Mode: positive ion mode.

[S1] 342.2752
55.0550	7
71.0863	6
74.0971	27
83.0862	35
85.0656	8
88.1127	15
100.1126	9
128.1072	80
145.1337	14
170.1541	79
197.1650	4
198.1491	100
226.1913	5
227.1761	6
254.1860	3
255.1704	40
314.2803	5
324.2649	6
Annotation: The ion is C18H36N3O3+. Estimated probability 0.99. Elutes at 5.3 min.
Fragment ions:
- m/z 55.0550 C4H7+
- m/z 71.0863 C5H11+
- m/z 74.0971 C4H12N+
- m/z 83.0862 C6H11+
- m/z 85.0656 C5H9O+
- m/z 88.1127 C5H14N+
- m/z 100.1126 C6H14N+
- m/z 128.1072 C7H14NO+
- m/z 145.1337 C7H17N2O+ (loss of C11H19NO2)
- m/z 170.1541 C10H20NO+ (loss of C8H16N2O2)
- m/z 198.1491 C11H20NO2+ (loss of C7H16N2O)
- m/z 226.1913 C12H24N3O+ (loss of C6H12O2)
- m/z 227.1761 C12H23N2O2+ (loss of C6H13NO)
- m/z 255.1704 C13H23N2O3+ (loss of C5H13N)
- m/z 324.2649 C18H34N3O2+ (loss of H2O)

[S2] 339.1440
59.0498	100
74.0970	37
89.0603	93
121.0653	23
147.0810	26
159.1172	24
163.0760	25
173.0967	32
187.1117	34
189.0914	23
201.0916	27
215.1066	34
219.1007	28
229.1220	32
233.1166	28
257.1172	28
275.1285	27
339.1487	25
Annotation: C17H23O7+; most likely C17H22O7 as [M+H]+. No structure assigned. Estimated probability 0.95. Elutes at 4.3 min.
Fragment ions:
- m/z 59.0498 C3H7O+
- m/z 89.0603 C4H9O2+
- m/z 121.0653 C8H9O+
- m/z 147.0810 C10H11O+ (loss of C7H12O6)
- m/z 159.1172 C12H15+ (loss of C5H8O7)
- m/z 163.0760 C10H11O2+ (loss of C7H12O5)
- m/z 173.0967 C12H13O+ (loss of C5H10O6)
- m/z 187.1117 C13H15O+ (loss of C4H8O6)
- m/z 189.0914 C12H13O2+ (loss of C5H10O5)
- m/z 201.0916 C13H13O2+ (loss of C4H10O5)
- m/z 215.1066 C14H15O2+ (loss of C3H8O5)
- m/z 257.1172 C16H17O3+ (loss of CH6O4)
- m/z 275.1285 C16H19O4+ (loss of CH2O2 + H2O)
- m/z 339.1487 precursor

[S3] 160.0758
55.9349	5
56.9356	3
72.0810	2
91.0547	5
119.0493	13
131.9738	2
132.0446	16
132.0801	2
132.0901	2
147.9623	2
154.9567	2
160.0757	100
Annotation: The ion is C10H10NO+. Estimated probability 0.93. Elutes at 2.9 min.
Fragment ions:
- m/z 91.0547 C7H7+ (loss of C3H3NO)
- m/z 119.0493 C8H7O+ (loss of C2H3N)
- m/z 132.0446 C8H6NO+ (loss of C2H4)
- m/z 160.0757 precursor

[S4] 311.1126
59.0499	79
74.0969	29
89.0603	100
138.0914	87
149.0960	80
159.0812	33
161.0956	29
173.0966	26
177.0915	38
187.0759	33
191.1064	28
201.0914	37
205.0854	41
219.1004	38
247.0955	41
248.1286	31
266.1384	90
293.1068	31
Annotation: C15H19O7+; most likely C15H18O7 as [M+H]+. No structure assigned. Estimated probability 0.98. Elutes at 3.2 min.
Fragment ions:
- m/z 59.0499 C3H7O+
- m/z 89.0603 C4H9O2+
- m/z 149.0960 C10H13O+ (loss of C5H6O6)
- m/z 159.0812 C11H11O+ (loss of C4H8O6)
- m/z 173.0966 C12H13O+ (loss of C3H6O6)
- m/z 177.0915 C11H13O2+ (loss of C4H6O5)
- m/z 187.0759 C12H11O2+ (loss of C3H8O5)
- m/z 201.0914 C13H13O2+ (loss of C2H6O5)

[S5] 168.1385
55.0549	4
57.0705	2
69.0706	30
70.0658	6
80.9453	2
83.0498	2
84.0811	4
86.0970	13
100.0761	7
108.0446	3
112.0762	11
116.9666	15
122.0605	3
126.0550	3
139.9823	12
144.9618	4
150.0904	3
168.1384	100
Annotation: The ion is C10H18NO+. Estimated probability 1.00. Elutes at 3.3 min.
Fragment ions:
- m/z 55.0549 C4H7+ (loss of C6H11NO)
- m/z 57.0705 C4H9+ (loss of C6H9NO)
- m/z 69.0706 C5H9+ (loss of C5H9NO)
- m/z 70.0658 C4H8N+ (loss of C6H10O)
- m/z 83.0498 C5H7O+ (loss of C5H11N)
- m/z 84.0811 C5H10N+ (loss of C5H8O)
- m/z 86.0970 C5H12N+ (loss of C5H6O)
- m/z 100.0761 C5H10NO+ (loss of C5H8)
- m/z 112.0762 C6H10NO+ (loss of C4H8)
- m/z 168.1384 precursor

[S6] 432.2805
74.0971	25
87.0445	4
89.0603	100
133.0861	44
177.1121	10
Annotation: The ion is C18H42NO10+. Estimated probability 1.00. Elutes at 3.1 min.
Fragment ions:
- m/z 87.0445 C4H7O2+
- m/z 89.0603 C4H9O2+
- m/z 133.0861 C6H13O3+
- m/z 177.1121 C8H17O4+

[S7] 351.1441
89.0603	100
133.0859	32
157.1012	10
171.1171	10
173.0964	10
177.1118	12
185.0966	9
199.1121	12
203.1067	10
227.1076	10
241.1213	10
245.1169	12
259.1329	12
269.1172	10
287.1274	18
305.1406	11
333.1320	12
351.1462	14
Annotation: C18H23O7+; most likely C18H22O7 as [M+H]+. No structure assigned. Estimated probability 0.98. Elutes at 4.2 min.
Fragment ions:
- m/z 89.0603 C4H9O2+
- m/z 133.0859 C6H13O3+
- m/z 157.1012 C12H13+ (loss of C6H10O7)
- m/z 171.1171 C13H15+ (loss of C5H8O7)
- m/z 173.0964 C12H13O+ (loss of C6H10O6)
- m/z 185.0966 C13H13O+ (loss of C5H10O6)
- m/z 199.1121 C14H15O+ (loss of C4H8O6)
- m/z 203.1067 C13H15O2+ (loss of C5H8O5)
- m/z 227.1076 C15H15O2+ (loss of C3H8O5)
- m/z 259.1329 C16H19O3+ (loss of C2H4O4)
- m/z 269.1172 C17H17O3+ (loss of CH6O4)
- m/z 351.1462 precursor

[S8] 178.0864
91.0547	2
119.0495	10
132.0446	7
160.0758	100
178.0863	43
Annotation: The ion is C10H12NO2+. Estimated probability 1.00. Elutes at 2.9 min.
Fragment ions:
- m/z 119.0495 C8H7O+ (loss of C2H5NO)
- m/z 132.0446 C8H6NO+ (loss of C2H6O)
- m/z 160.0758 C10H10NO+ (loss of H2O)
- m/z 178.0863 precursor
Chance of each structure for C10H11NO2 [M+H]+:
- 2-oxo-N-(p-tolyl)propanamide, CC(=O)C(=O)Nc1ccc(C)cc1, p=0.06
- 5-Hydroxytryptophol, OCCc1c[nH]c2ccc(O)cc12, p=0.05
- something else, p=0.89

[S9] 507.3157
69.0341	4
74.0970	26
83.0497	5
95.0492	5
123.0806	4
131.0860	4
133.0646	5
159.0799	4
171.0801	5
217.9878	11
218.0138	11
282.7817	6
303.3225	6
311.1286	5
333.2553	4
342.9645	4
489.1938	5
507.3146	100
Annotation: C24H44N4NaO6+; most likely C24H44N4O6 as [M+Na]+. No structure assigned. Another ion of the same compound would help confirm this. Estimated probability 0.91. Elutes at 3.9 min.
Fragment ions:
- m/z 69.0341 C4H5O+
- m/z 74.0970 C4H12N+
- m/z 83.0497 C5H7O+
- m/z 95.0492 C6H7O+
- m/z 123.0806 C8H11O+
- m/z 131.0860 C10H11+
- m/z 133.0646 C9H9O+
- m/z 159.0799 C9H9N3+•
- m/z 171.0801 C10H9N3+•
- m/z 333.2553 C20H33N2O2+ (loss of C4H11N2NaO4)
- m/z 507.3146 precursor

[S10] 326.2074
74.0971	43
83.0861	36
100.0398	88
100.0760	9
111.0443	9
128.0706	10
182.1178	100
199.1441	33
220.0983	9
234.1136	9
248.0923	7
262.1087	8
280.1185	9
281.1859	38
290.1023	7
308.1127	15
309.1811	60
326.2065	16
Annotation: The ion is C16H28N3O4+. Estimated probability 0.92. Elutes at 3.4 min.
Fragment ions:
- m/z 74.0971 C4H12N+
- m/z 83.0861 C6H11+
- m/z 100.0398 C4H6NO2+
- m/z 100.0760 C5H10NO+
- m/z 111.0443 C6H7O2+
- m/z 128.0706 C6H10NO2+ (loss of C10H18N2O2)
- m/z 182.1178 C10H16NO2+ (loss of C6H12N2O2)
- m/z 199.1441 C10H19N2O2+ (loss of C6H9NO2)
- m/z 234.1136 C13H16NO3+ (loss of C3H12N2O)
- m/z 309.1811 C16H25N2O4+ (loss of NH3)
- m/z 326.2065 precursor

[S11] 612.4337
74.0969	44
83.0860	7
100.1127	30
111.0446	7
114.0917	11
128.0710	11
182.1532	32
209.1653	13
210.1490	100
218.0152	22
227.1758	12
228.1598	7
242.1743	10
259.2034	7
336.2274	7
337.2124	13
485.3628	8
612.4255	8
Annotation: C31H58N5O7+; most likely C31H57N5O7 as [M+H]+. No structure assigned. Estimated probability 0.92. Elutes at 5.0 min.
Fragment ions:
- m/z 74.0969 C4H12N+
- m/z 83.0860 C6H11+
- m/z 100.1127 C6H14N+
- m/z 111.0446 C6H7O2+
- m/z 114.0917 C6H12NO+
- m/z 128.0710 C6H10NO2+
- m/z 209.1653 C12H21N2O+
- m/z 210.1490 C12H20NO2+
- m/z 227.1758 C12H23N2O2+
- m/z 228.1598 C12H22NO3+
- m/z 259.2034 C13H27N2O3+

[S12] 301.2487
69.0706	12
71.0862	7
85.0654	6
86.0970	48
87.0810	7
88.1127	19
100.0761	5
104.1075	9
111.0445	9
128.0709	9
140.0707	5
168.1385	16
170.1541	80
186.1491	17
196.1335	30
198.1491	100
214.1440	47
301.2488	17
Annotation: The ion is C16H33N2O3+. Likely class: Fatty Acyls. Estimated probability 1.00. Elutes at 4.9 min.
Fragment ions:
- m/z 69.0706 C5H9+
- m/z 71.0862 C5H11+
- m/z 85.0654 C5H9O+
- m/z 86.0970 C5H12N+
- m/z 87.0810 C5H11O+
- m/z 88.1127 C5H14N+
- m/z 100.0761 C5H10NO+
- m/z 104.1075 C5H14NO+ (loss of C11H19NO2)
- m/z 111.0445 C6H7O2+ (loss of C10H26N2O)
- m/z 128.0709 C6H10NO2+ (loss of C10H23NO)
- m/z 140.0707 C7H10NO2+ (loss of C9H23NO)
- m/z 168.1385 C10H18NO+ (loss of C6H15NO2)
- m/z 170.1541 C10H20NO+ (loss of C6H13NO2)
- m/z 186.1491 C10H20NO2+ (loss of C6H13NO)
- m/z 198.1491 C11H20NO2+ (loss of C5H13NO)
- m/z 214.1440 C11H20NO3+ (loss of C5H13N)
- m/z 301.2488 precursor

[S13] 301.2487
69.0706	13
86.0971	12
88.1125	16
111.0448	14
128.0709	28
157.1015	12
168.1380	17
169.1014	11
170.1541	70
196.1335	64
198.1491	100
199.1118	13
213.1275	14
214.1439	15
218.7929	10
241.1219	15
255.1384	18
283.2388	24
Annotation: C16H33N2O3+; most likely C16H32N2O3 as [M+H]+. No structure assigned. Estimated probability 0.96. Elutes at 5.3 min.
Fragment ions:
- m/z 69.0706 C5H9+
- m/z 86.0971 C5H12N+
- m/z 88.1125 C5H14N+
- m/z 111.0448 C6H7O2+ (loss of C10H26N2O)
- m/z 128.0709 C6H10NO2+ (loss of C10H23NO)
- m/z 157.1015 C12H13+ (loss of C4H20N2O3)
- m/z 168.1380 C10H18NO+ (loss of C6H15NO2)
- m/z 170.1541 C10H20NO+ (loss of C6H13NO2)
- m/z 198.1491 C11H20NO2+ (loss of C5H13NO)
- m/z 214.1439 C11H20NO3+ (loss of C5H13N)
- m/z 283.2388 C16H31N2O2+ (loss of H2O)

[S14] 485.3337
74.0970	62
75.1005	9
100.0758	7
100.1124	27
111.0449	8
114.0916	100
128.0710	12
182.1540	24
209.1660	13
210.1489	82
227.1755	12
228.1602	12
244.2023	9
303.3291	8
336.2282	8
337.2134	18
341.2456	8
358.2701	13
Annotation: C24H45N4O6+; most likely C24H44N4O6 as [M+H]+. No structure assigned. Estimated probability 0.93. Elutes at 3.9 min.
Fragment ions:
- m/z 74.0970 C4H12N+
- m/z 100.0758 C5H10NO+
- m/z 100.1124 C6H14N+
- m/z 111.0449 C6H7O2+
- m/z 114.0916 C6H12NO+
- m/z 128.0710 C6H10NO2+
- m/z 182.1540 C11H20NO+
- m/z 209.1660 C12H21N2O+
- m/z 210.1489 C12H20NO2+
- m/z 227.1755 C12H23N2O2+
- m/z 228.1602 C12H22NO3+
- m/z 244.2023 C12H26N3O2+
- m/z 337.2134 C18H29N2O4+ (loss of C6H16N2O2)
- m/z 341.2456 C18H33N2O4+ (loss of C6H12N2O2)

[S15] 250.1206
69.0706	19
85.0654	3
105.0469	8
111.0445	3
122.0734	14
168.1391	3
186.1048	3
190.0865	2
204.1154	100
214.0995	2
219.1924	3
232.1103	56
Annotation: C11H21ClNO3+; most likely C11H20ClNO3 as [M+H]+. No structure assigned. Likely class: Fatty Acyls. Estimated probability 0.97. Elutes at 4.9 min.
Fragment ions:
- m/z 69.0706 C5H9+ (loss of C6H12ClNO3)
- m/z 105.0469 C5H10Cl+ (loss of C6H11NO3)
- m/z 122.0734 C5H13ClN+ (loss of C6H8O3)
- m/z 204.1154 C10H19ClNO+ (loss of CH2O2)
- m/z 232.1103 C11H19ClNO2+ (loss of H2O)
Chance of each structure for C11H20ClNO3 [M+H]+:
- O=C(O)CCCCC(=O)NCCCCCCl (in silico), p=0.21
- something else, p=0.79

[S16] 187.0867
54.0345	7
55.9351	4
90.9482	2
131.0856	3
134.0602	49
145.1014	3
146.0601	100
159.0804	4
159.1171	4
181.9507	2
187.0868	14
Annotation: The ion is C11H11N2O+. Estimated probability 1.00. Elutes at 3.9 min.
Fragment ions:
- m/z 54.0345 C3H4N+ (loss of C8H7NO)
- m/z 134.0602 C8H8NO+ (loss of C3H3N)
- m/z 146.0601 C9H8NO+ (loss of C2H3N)
- m/z 187.0868 precursor

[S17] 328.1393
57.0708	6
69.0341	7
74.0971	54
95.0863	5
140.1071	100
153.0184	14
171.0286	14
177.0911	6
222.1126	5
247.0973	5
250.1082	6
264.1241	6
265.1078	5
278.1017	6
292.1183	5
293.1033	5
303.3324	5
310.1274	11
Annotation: The ion is C15H22NO7+. Estimated probability 0.98. Elutes at 3.5 min.
Fragment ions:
- m/z 57.0708 C4H9+
- m/z 69.0341 C4H5O+
- m/z 74.0971 C4H12N+
- m/z 95.0863 C7H11+
- m/z 140.1071 C8H14NO+ (loss of C7H8O6)
- m/z 153.0184 C7H5O4+ (loss of C8H17NO3)
- m/z 171.0286 C7H7O5+ (loss of C8H15NO2)
- m/z 177.0911 C11H13O2+ (loss of C4H9NO5)
- m/z 222.1126 C12H16NO3+ (loss of C3H6O4)
- m/z 247.0973 C14H15O4+ (loss of CH7NO3)
- m/z 250.1082 C13H16NO4+ (loss of C2H6O3)
- m/z 264.1241 C14H18NO4+ (loss of CH2O2 + H2O)
- m/z 265.1078 C14H17O5+ (loss of CH5NO2)
- m/z 292.1183 C15H18NO5+ (loss of 2 H2O)
- m/z 293.1033 C15H17O6+ (loss of H2O + NH3)

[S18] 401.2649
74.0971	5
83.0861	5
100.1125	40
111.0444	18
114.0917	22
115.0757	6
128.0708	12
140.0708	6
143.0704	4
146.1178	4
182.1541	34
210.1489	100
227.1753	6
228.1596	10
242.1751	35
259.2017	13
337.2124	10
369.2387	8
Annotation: C20H37N2O6+; most likely C20H36N2O6 as [M+H]+. No structure assigned. Likely class: Fatty Acyls. Estimated probability 1.00. Elutes at 5.7 min.
Fragment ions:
- m/z 74.0971 C4H12N+
- m/z 83.0861 C6H11+
- m/z 100.1125 C6H14N+
- m/z 111.0444 C6H7O2+
- m/z 114.0917 C6H12NO+
- m/z 115.0757 C6H11O2+
- m/z 128.0708 C6H10NO2+
- m/z 140.0708 C7H10NO2+
- m/z 182.1541 C11H20NO+
- m/z 210.1489 C12H20NO2+ (loss of C8H17NO4)
- m/z 227.1753 C12H23N2O2+ (loss of C8H14O4)
- m/z 228.1596 C12H22NO3+ (loss of C8H15NO3)
- m/z 242.1751 C13H24NO3+ (loss of C7H13NO3)
- m/z 259.2017 C13H27N2O3+ (loss of C7H10O3)
- m/z 369.2387 C19H33N2O5+ (loss of CH4O)
Chance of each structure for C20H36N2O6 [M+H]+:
- COC(=O)CCCCC(=O)NCCCCCCNC(=O)CCCCC(=O)OC, p=0.24
- O=C(O)CCCCCC(=O)NCCCCCCNC(=O)CCCCCC(=O)O, p=0.03
- something else, p=0.73

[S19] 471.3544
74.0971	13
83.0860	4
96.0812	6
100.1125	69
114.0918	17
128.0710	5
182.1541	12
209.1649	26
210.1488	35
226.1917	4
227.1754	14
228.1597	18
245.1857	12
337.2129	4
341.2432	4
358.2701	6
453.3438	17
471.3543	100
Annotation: C24H47N4O5+; most likely C24H46N4O5 as [M+H]+. No structure assigned. Likely class: Fatty Acyls. Estimated probability 0.96. Elutes at 2.9 min.
Fragment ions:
- m/z 74.0971 C4H12N+
- m/z 83.0860 C6H11+
- m/z 96.0812 C6H10N+
- m/z 100.1125 C6H14N+
- m/z 114.0918 C6H12NO+
- m/z 128.0710 C6H10NO2+
- m/z 182.1541 C11H20NO+
- m/z 209.1649 C12H21N2O+
- m/z 210.1488 C12H20NO2+
- m/z 226.1917 C12H24N3O+
- m/z 227.1754 C12H23N2O2+
- m/z 228.1597 C12H22NO3+
- m/z 453.3438 C24H45N4O4+ (loss of H2O)
- m/z 471.3543 precursor

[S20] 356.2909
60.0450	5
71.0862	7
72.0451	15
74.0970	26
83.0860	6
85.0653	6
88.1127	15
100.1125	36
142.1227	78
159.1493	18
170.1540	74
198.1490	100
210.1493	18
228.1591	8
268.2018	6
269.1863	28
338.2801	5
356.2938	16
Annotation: C19H38N3O3+; most likely C19H37N3O3 as [M+H]+. No structure assigned. Estimated probability 0.98. Elutes at 5.4 min.
Fragment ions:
- m/z 60.0450 C2H6NO+
- m/z 71.0862 C5H11+
- m/z 72.0451 C3H6NO+
- m/z 74.0970 C4H12N+
- m/z 83.0860 C6H11+
- m/z 85.0653 C5H9O+
- m/z 88.1127 C5H14N+
- m/z 100.1125 C6H14N+
- m/z 142.1227 C8H16NO+
- m/z 159.1493 C8H19N2O+ (loss of C11H19NO2)
- m/z 170.1540 C10H20NO+ (loss of C9H18N2O2)
- m/z 198.1490 C11H20NO2+ (loss of C8H18N2O)
- m/z 210.1493 C12H20NO2+ (loss of C7H18N2O)
- m/z 269.1863 C14H25N2O3+ (loss of C5H13N)
- m/z 356.2938 precursor

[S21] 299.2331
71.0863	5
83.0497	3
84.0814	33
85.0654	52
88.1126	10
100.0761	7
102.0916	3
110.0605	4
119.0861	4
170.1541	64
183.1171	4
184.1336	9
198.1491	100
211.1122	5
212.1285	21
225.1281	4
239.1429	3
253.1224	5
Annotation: The ion is C16H31N2O3+. Estimated probability 0.91. Elutes at 5.1 min.
Fragment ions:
- m/z 71.0863 C5H11+
- m/z 84.0814 C5H10N+
- m/z 85.0654 C5H9O+
- m/z 88.1126 C5H14N+
- m/z 100.0761 C5H10NO+ (loss of C11H21NO2)
- m/z 170.1541 C10H20NO+ (loss of C6H11NO2)
- m/z 184.1336 C10H18NO2+ (loss of C6H13NO)
- m/z 198.1491 C11H20NO2+ (loss of C5H11NO)
- m/z 212.1285 C11H18NO3+ (loss of C5H13N)

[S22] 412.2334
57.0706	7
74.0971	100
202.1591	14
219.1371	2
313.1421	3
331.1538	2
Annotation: No annotation. Elutes at 4.8 min.

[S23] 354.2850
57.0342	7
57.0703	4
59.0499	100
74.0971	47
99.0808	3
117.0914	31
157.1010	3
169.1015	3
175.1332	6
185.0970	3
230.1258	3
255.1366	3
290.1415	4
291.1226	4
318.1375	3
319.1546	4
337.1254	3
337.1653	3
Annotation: The ion is C17H40NO6+. Likely class: Organooxygen compounds. Estimated probability 0.91. Elutes at 4.6 min.
Fragment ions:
- m/z 57.0342 C3H5O+
- m/z 59.0499 C3H7O+
- m/z 117.0914 C6H13O2+
- m/z 175.1332 C9H19O3+ (loss of C8H21NO3)

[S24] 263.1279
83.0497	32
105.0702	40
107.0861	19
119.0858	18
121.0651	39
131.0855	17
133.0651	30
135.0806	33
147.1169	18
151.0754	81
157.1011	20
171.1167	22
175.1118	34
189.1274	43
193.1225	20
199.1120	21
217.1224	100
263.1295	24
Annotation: The ion is C15H19O4+. Estimated probability 1.00. Elutes at 5.6 min.
Fragment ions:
- m/z 83.0497 C5H7O+ (loss of C10H12O3)
- m/z 105.0702 C8H9+ (loss of C7H10O4)
- m/z 107.0861 C8H11+ (loss of C7H8O4)
- m/z 119.0858 C9H11+ (loss of C6H8O4)
- m/z 121.0651 C8H9O+ (loss of C7H10O3)
- m/z 131.0855 C10H11+ (loss of C5H8O4)
- m/z 133.0651 C9H9O+ (loss of C6H10O3)
- m/z 135.0806 C9H11O+ (loss of C6H8O3)
- m/z 147.1169 C11H15+ (loss of C4H4O4)
- m/z 151.0754 C9H11O2+ (loss of C6H8O2)
- m/z 157.1011 C12H13+ (loss of C3H6O4)
- m/z 171.1167 C13H15+ (loss of C2H4O4)
- m/z 175.1118 C12H15O+ (loss of C3H4O3)
- m/z 189.1274 C13H17O+ (loss of C2H2O3)
- m/z 193.1225 C12H17O2+ (loss of C3H2O2)
- m/z 199.1120 C14H15O+ (loss of CH2O2 + H2O)
- m/z 217.1224 C14H17O2+ (loss of CH2O2)
- m/z 263.1295 precursor

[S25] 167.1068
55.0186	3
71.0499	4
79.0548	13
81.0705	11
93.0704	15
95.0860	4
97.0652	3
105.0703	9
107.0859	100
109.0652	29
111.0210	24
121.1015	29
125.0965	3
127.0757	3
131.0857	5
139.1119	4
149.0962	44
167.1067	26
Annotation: The ion is C10H15O2+. Estimated probability 1.00. Elutes at 3.8 min.
Fragment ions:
- m/z 79.0548 C6H7+ (loss of C4H8O2)
- m/z 81.0705 C6H9+ (loss of C4H6O2)
- m/z 93.0704 C7H9+ (loss of C3H6O2)
- m/z 105.0703 C8H9+ (loss of C2H6O2)
- m/z 107.0859 C8H11+ (loss of C2H4O2)
- m/z 109.0652 C7H9O+ (loss of C3H6O)
- m/z 121.1015 C9H13+ (loss of CH2O2)
- m/z 131.0857 C10H11+ (loss of 2 H2O)
- m/z 139.1119 C9H15O+ (loss of CO)
- m/z 149.0962 C10H13O+ (loss of H2O)
- m/z 167.1067 precursor

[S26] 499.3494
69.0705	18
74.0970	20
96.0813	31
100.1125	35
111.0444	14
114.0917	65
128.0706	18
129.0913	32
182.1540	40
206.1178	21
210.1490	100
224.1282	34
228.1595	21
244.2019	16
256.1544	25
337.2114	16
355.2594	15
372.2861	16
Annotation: C25H47N4O6+; most likely C25H46N4O6 as [M+H]+. No structure assigned. Estimated probability 0.92. Elutes at 4.7 min.
Fragment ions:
- m/z 69.0705 C5H9+
- m/z 74.0970 C4H12N+
- m/z 96.0813 C6H10N+
- m/z 100.1125 C6H14N+
- m/z 111.0444 C6H7O2+
- m/z 114.0917 C6H12NO+
- m/z 128.0706 C6H10NO2+
- m/z 129.0913 C7H13O2+
- m/z 182.1540 C11H20NO+
- m/z 206.1178 C12H16NO2+
- m/z 210.1490 C12H20NO2+
- m/z 224.1282 C12H18NO3+
- m/z 228.1595 C12H22NO3+
- m/z 244.2019 C12H26N3O2+
- m/z 256.1544 C13H22NO4+
- m/z 355.2594 C19H35N2O4+ (loss of C6H12N2O2)
- m/z 372.2861 C19H38N3O4+ (loss of C6H9NO2)

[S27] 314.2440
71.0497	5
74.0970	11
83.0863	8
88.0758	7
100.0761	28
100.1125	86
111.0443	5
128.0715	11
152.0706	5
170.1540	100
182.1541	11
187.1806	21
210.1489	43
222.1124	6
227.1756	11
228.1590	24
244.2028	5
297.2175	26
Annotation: C16H32N3O3+; most likely C16H31N3O3 as [M+H]+. No structure assigned. Likely class: Fatty Acyls. Estimated probability 0.91. Elutes at 3.6 min.
Fragment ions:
- m/z 71.0497 C4H7O+
- m/z 74.0970 C4H12N+
- m/z 83.0863 C6H11+
- m/z 88.0758 C4H10NO+
- m/z 100.0761 C5H10NO+
- m/z 100.1125 C6H14N+
- m/z 111.0443 C6H7O2+
- m/z 128.0715 C6H10NO2+ (loss of C10H22N2O)
- m/z 152.0706 C8H10NO2+ (loss of C8H22N2O)
- m/z 170.1540 C10H20NO+ (loss of C6H12N2O2)
- m/z 182.1541 C11H20NO+ (loss of C5H12N2O2)
- m/z 187.1806 C10H23N2O+ (loss of C6H9NO2)
- m/z 210.1489 C12H20NO2+ (loss of C4H12N2O)
- m/z 227.1756 C12H23N2O2+ (loss of C4H9NO)
- m/z 244.2028 C12H26N3O2+ (loss of C4H6O)
- m/z 297.2175 C16H29N2O3+ (loss of NH3)

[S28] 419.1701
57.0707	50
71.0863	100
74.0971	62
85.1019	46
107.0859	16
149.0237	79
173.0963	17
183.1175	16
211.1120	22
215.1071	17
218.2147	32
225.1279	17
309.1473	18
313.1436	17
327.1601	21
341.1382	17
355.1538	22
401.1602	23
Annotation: The ion is C22H27O8+. Estimated probability 0.98. Elutes at 5.1 min.
Fragment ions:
- m/z 57.0707 C4H9+
- m/z 71.0863 C5H11+
- m/z 85.1019 C6H13+
- m/z 107.0859 C8H11+
- m/z 149.0237 C8H5O3+
- m/z 173.0963 C12H13O+
- m/z 183.1175 C14H15+
- m/z 211.1120 C15H15O+
- m/z 215.1071 C14H15O2+
- m/z 225.1279 C16H17O+ (loss of C6H10O7)
- m/z 327.1601 C20H23O4+ (loss of C2H4O4)
- m/z 401.1602 C22H25O7+ (loss of H2O)

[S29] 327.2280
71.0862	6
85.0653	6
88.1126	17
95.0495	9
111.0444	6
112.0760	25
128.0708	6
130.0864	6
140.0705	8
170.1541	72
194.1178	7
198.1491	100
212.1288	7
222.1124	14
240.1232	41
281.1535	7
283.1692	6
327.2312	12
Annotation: The ion is C17H31N2O4+. Estimated probability 0.99. Elutes at 5.1 min.
Fragment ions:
- m/z 71.0862 C5H11+
- m/z 85.0653 C5H9O+
- m/z 88.1126 C5H14N+
- m/z 95.0495 C6H7O+
- m/z 111.0444 C6H7O2+
- m/z 112.0760 C6H10NO+
- m/z 128.0708 C6H10NO2+ (loss of C11H21NO2)
- m/z 130.0864 C6H12NO2+ (loss of C11H19NO2)
- m/z 140.0705 C7H10NO2+ (loss of C10H21NO2)
- m/z 170.1541 C10H20NO+ (loss of C7H11NO3)
- m/z 194.1178 C11H16NO2+ (loss of C6H15NO2)
- m/z 198.1491 C11H20NO2+ (loss of C6H11NO2)
- m/z 212.1288 C11H18NO3+ (loss of C6H13NO)
- m/z 240.1232 C12H18NO4+ (loss of C5H13N)
- m/z 327.2312 precursor

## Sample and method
Source given for the study: environmental samples
Acquired on: Q Exactive HF
Preparation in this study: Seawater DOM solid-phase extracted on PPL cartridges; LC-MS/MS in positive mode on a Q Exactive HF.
Method: LC-MS/MS positive mode, Q Exactive HF
Material: seawater dissolved organic matter
Extract: PPL solid-phase extraction
Setting: incubation experiment E3
Project: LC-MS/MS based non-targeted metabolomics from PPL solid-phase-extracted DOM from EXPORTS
Tags: DOM, LC-MS/MS
Accession: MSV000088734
